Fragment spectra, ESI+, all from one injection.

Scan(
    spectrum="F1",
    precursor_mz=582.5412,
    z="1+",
    peaks=[(582.545, 312, "C36H72NO4+ precursor"), (580.431, 350), (579.443, 447), (566.534, 652), (565.535, 1849), (564.533, 3171, "C36H70NO3+ (loss of H2O)"), (410.207, 253), (326.305, 506, "C20H40NO2+"), (308.291, 316), (301.291, 617), (301.211, 593), (300.288, 3569, "C18H38NO2+"), (284.288, 593), (283.281, 2008), (282.278, 10000, "C18H36NO+"), (239.237, 378), (184.083, 288), (135.117, 226)]
)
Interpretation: Ion C36H72NO4+, likely [M+H]+ of C36H71NO4; structure open. (p = 0.95). RT = 742 s

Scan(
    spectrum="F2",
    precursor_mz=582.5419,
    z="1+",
    peaks=[(582.541, 571, "C36H72NO4+ precursor"), (580.436, 303), (579.435, 432), (566.535, 469), (565.536, 1238), (564.721, 229), (564.534, 3108, "C36H70NO3+ (loss of H2O)"), (326.306, 229), (308.296, 275), (302.302, 201), (302.215, 793), (301.292, 661), (300.289, 3262, "C18H38NO2+"), (284.285, 241), (283.280, 2800), (282.279, 10000, "C18H36NO+"), (109.102, 207), (96.093, 259)]
)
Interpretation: Ion C36H72NO4+, likely [M+H]+ of C36H71NO4; structure open. (p = 0.95). RT = 743 s

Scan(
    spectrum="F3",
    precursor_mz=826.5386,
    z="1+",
    peaks=[(826.543, 10000, "C48H77NO8P+ precursor"), (823.657, 1143), (755.817, 1125), (673.792, 1055), (373.304, 1107), (313.290, 1511, "C23H37+"), (286.071, 1547), (268.056, 1827, "C8H15NO7P+"), (257.246, 1055, "C16H33O2+"), (250.047, 1670), (232.043, 1143), (184.070, 2390), (184.035, 1195, "C4H11NO5P+"), (166.022, 3550), (142.023, 2355), (134.061, 1459, "C8H8NO+"), (127.041, 1775), (124.020, 1406)]
)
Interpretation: phosphatidylcholine; PC 40:10; C48H76NO8P; [M+H]+. Sum composition; the individual chains are not resolved. RT = 745 s

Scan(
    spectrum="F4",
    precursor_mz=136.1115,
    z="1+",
    peaks=[(136.112, 10000, "C9H14N+ precursor"), (134.097, 1046), (122.091, 378), (121.088, 3557), (120.079, 948, "C8H10N+ (loss of CH4)"), (119.068, 203), (118.067, 171), (115.052, 175), (107.071, 154), (106.066, 199, "C7H8N+ (loss of C2H6)"), (103.052, 346)]
)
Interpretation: Ion formula C9H14N+; adduct and structure open. Likely class: Pyridines and derivatives. (p = 1.00). RT = 792 s

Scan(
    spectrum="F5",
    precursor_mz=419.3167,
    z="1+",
    peaks=[(375.299, 414), (375.191, 414), (293.183, 400), (275.163, 997, "C17H23O3+"), (265.960, 407), (253.202, 513), (226.953, 632), (225.844, 478), (209.127, 731), (184.080, 450), (171.113, 421), (167.993, 751), (167.032, 1495, "C8H7O4+"), (163.110, 393), (150.028, 1265), (149.024, 10000, "C8H5O3+"), (127.153, 885), (123.119, 400)]
)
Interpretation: Ion C26H43O4+, likely [M+H]+ of C26H42O4; structure open. Likely class: Benzene and substituted derivatives. (p = 0.93). RT = 818 s.
Candidates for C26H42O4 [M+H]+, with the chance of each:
Diisononyl phthalate, CC(C)CCCCCCOC(=O)c1ccccc1C(=O)OCCCCCCC(C)C 0.10
Dinonyl phthalate, CCCCCCCCCOC(=O)c1ccccc1C(=O)OCCCCCCCCC 0.04
Di(2-nonyl) phthalate, CCCCCCCC(C)OC(=O)c1ccccc1C(=O)OC(C)CCCCCCC 0.03
Octyl decyl phthalate, CCCCCCCCCCOC(=O)c1ccccc1C(=O)OCCCCCCCC 0.03
bis(7-methyloctan-2-yl) benzene-1,2-dicarboxylate, CC(C)CCCCC(C)OC(=O)c1ccccc1C(=O)OC(C)CCCCC(C)C 0.03
something else 0.77

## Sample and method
Sample origin: Actinomyces meyeri
Instrument: maXis
Material: biofilm extract
Project: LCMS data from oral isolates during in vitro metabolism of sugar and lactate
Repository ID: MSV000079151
